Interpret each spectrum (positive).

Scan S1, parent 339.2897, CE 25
81.0705(0.447)(C6H9+) 89.1160(0.235) 95.0861(0.304)(C7H11+)
96.8698(0.229) 97.1016(0.300)(C7H13+) 109.1017(0.376)(C8H13+)
121.1016(0.310)(C9H13+) 123.1171(0.253)(C9H15+) 243.0534(0.229)
268.0956(0.241) 339.2894(1.000)(C21H39O3+ precursor)
Assignment: Ion formula C21H39O3+; adduct and structure open. RT 6.2 min.

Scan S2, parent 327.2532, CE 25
81.0706(0.433)(C6H9+) 89.0604(0.468) 97.1018(0.304)(C7H13+)
109.1017(0.511)(C8H13+) 127.1122(0.585)(C8H15O+) 139.8576(0.297)
327.2532(1.000)(C19H35O4+ precursor)
Assignment: Ion formula C19H35O4+; adduct and structure open. RT 6.4 min.

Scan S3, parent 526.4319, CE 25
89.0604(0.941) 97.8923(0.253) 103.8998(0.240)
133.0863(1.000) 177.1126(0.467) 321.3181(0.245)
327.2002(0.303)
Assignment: Likely formula C27H56O8 ([M+NH4]+, ion C27H60NO8+). Class: Organooxygen compounds. RT 6.4 min.
Ranked candidates for C27H56O8 [M+NH4]+: CCCCCCCCCCCCCOCCOCCOCCOCCOCCOCCOCCO: 0.19 | CCCCCCCCCCCC(C)OCCOCCOCCOCCOCCOCCOCCO (in silico): 0.10 | none of these: 0.71

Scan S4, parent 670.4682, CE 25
119.0859(1.000)(C9H11+)
Assignment: Ion formula probably C40H64NO7+. RT 6.4 min.

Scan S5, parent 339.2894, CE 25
80.9483(0.150) 81.0705(0.232)(C6H9+) 82.9454(0.179)
83.0861(0.255)(C6H11+) 95.0860(0.369)(C7H11+) 97.1018(0.519)(C7H13+)
109.1015(0.214)(C8H13+) 121.1015(0.227)(C9H13+) 135.1160(0.130)
339.2896(1.000)(C21H39O3+ precursor)
Assignment: Ion formula C21H39O3+; adduct and structure open. Class: Glycerolipids. RT 6.5 min.

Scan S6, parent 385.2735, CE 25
79.0549(0.624)(C6H7+) 81.0706(0.553)(C6H9+) 83.0501(0.181)(C5H7O+)
91.0549(0.575)(C7H7+) 93.0704(0.930)(C7H9+) 95.0864(0.332)(C7H11+)
97.0900(0.141) 99.9377(0.163) 105.0703(0.351)(C8H9+)
107.0860(0.322)(C8H11+) 112.8990(0.144) 119.0862(0.518)(C9H11+)
121.1016(0.188)(C9H13+) 129.0548(0.388)(C6H9O3+) 131.0860(0.304)(C10H11+)
266.8936(0.184) 316.8716(0.237) 358.4319(0.154)
385.2753(1.000)(C25H37O3+ precursor)
Assignment: Ion formula C25H37O3+; adduct and structure open. RT 6.5 min.

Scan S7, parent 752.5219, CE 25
86.0971(0.064)(C5H12N+) 184.0735(1.000)(C5H15NO4P+)
Assignment: [M+H]+ of PC 34:5, C42H74NO8P (rule-based lipid annotation). Sum composition; the individual chains are not resolved. RT 6.5 min.

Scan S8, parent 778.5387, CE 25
86.0971(0.053)(C5H12N+) 184.0735(1.000)(C5H15NO4P+)
Assignment: Level 3: PC 36:6 | C44H76NO8P | [M+H]+. RT 6.6 min.

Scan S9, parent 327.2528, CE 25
81.0706(0.515)(C6H9+) 83.0861(0.449)(C6H11+) 89.0601(0.531)
109.1014(0.571)(C8H13+) 127.1119(1.000)(C8H15O+) 133.0860(0.500)
309.7484(0.406) 327.2530(0.840)(C19H35O4+ precursor)
Assignment: Ion formula C19H35O4+; adduct and structure open. RT 6.6 min.

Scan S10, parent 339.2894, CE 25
81.0706(0.159)(C6H9+) 83.0863(0.191)(C6H11+) 85.1017(0.035)(C6H13+)
93.0706(0.036)(C7H9+) 95.0862(0.195)(C7H11+) 97.1018(0.132)(C7H13+)
107.0856(0.035)(C8H11+) 109.1015(0.143)(C8H13+) 111.0814(0.030)(C7H11O+)
111.1173(0.056)(C8H15+) 121.1015(0.107)(C9H13+) 123.1170(0.036)(C9H15+)
126.9124(0.033) 135.1172(0.112)(C10H15+) 139.1118(0.036)(C9H15O+)
149.1328(0.071)(C11H17+) 339.2898(1.000)(C21H39O3+ precursor)
Assignment: Ion formula C21H39O3+; adduct and structure open. Class: Glycerolipids. RT 6.7 min.

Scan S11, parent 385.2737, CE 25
79.0547(0.507)(C6H7+) 81.0705(0.737)(C6H9+) 91.0548(0.698)(C7H7+)
93.0704(0.592)(C7H9+) 95.0862(0.564)(C7H11+) 105.0703(0.432)(C8H9+)
107.0860(0.422)(C8H11+) 109.1011(0.245)(C8H13+) 117.0700(0.216)(C9H9+)
119.0859(0.464)(C9H11+) 121.1011(0.307)(C9H13+) 131.0860(0.409)(C10H11+)
133.1013(0.396)(C10H13+) 135.1171(0.200)(C10H15+) 235.8717(0.176)
385.2749(1.000)(C25H37O3+ precursor)
Assignment: Ion formula C25H37O3+; adduct and structure open. RT 6.7 min.

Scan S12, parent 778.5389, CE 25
184.0735(1.000)(C5H15NO4P+)
Assignment: Level 3: PC 36:6 | C44H76NO8P | [M+H]+. RT 6.7 min.

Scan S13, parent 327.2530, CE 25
81.0705(0.453)(C6H9+) 89.0604(0.711) 95.0863(0.417)(C7H11+)
109.1019(0.339)(C8H13+) 127.1116(0.382)(C8H15O+) 221.1649(0.276)
327.2528(1.000)(C19H35O4+ precursor)
Assignment: Ion formula C19H35O4+; adduct and structure open. RT 6.7 min.

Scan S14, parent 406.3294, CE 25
278.3427(0.069) 282.7426(0.055) 360.2827(0.076)
360.3244(1.000)(C22H43NNaO+) 406.3294(0.968)(C23H45NNaO3+ precursor)
Assignment: Ion formula C23H45NNaO3+; adduct and structure open. RT 6.8 min.
Ranked candidates for C23H45NO3 [M+Na]+: Serinolamide A, CCCCCCCCCCCCCC=CCCC(=O)N(C)C(CO)COC: 0.12 | 11-(dodecanoylamino)undecanoic acid, CCCCCCCCCCCC(=O)NCCCCCCCCCCC(=O)O: 0.04 | none of these: 0.84

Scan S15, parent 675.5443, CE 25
184.0735(1.000)(C5H15NO4P+)
Assignment: Likely formula C37H75N2O6P ([M+H]+, ion C37H76N2O6P+). RT 6.8 min.

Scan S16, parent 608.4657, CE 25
86.0970(0.098)(C5H12N+) 104.1075(0.798)(C5H14NO+) 173.8926(0.061)
184.0735(1.000)(C5H15NO4P+) 194.0726(0.052) 262.1639(0.052)
590.4556(0.088)(C32H65NO6P+) 608.4643(0.344)(C32H67NO7P+ precursor)
Assignment: Fragments are those of a lysophosphatidylcholine. Mass fits LPC 24:0, C32H66NO7P, as [M+H]+. Branching and the place of the chain on the backbone are not determined. RT 6.8 min.

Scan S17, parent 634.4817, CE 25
85.8933(0.081) 86.0968(0.081)(C5H12N+) 104.1075(1.000)(C5H14NO+)
104.9483(0.078) 184.0737(0.913)(C5H15NO4P+) 199.9729(0.078)
259.2501(0.072) 366.2734(0.083) 483.6717(0.078)
542.0665(0.088) 616.4750(0.102) 634.4797(0.293)(C34H69NO7P+ precursor)
Assignment: Likely formula C34H68NO7P ([M+H]+, ion C34H69NO7P+). Class: Glycerophospholipids. RT 6.8 min.

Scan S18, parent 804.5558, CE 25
86.0971(0.043)(C5H12N+) 184.0735(1.000)(C5H15NO4P+) 339.2888(0.062)
340.2924(0.042) 580.6751(0.043)
Assignment: Likely formula C46H78NO8P ([M+H]+, ion C46H79NO8P+). Class: Glycerophospholipids. RT 6.8 min.

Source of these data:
Species: Homo sapiens
MS platform: Thermo Q Exactive Orbitrap
Run details: medium: DMEM with 10% fetal bovine serum; extract: methanol-chloroform lipid extraction; material: renal cancer cells; method: positive ion mode; genotype: STBD1 knockdown (shSTBD1); strain: RCC4
Project: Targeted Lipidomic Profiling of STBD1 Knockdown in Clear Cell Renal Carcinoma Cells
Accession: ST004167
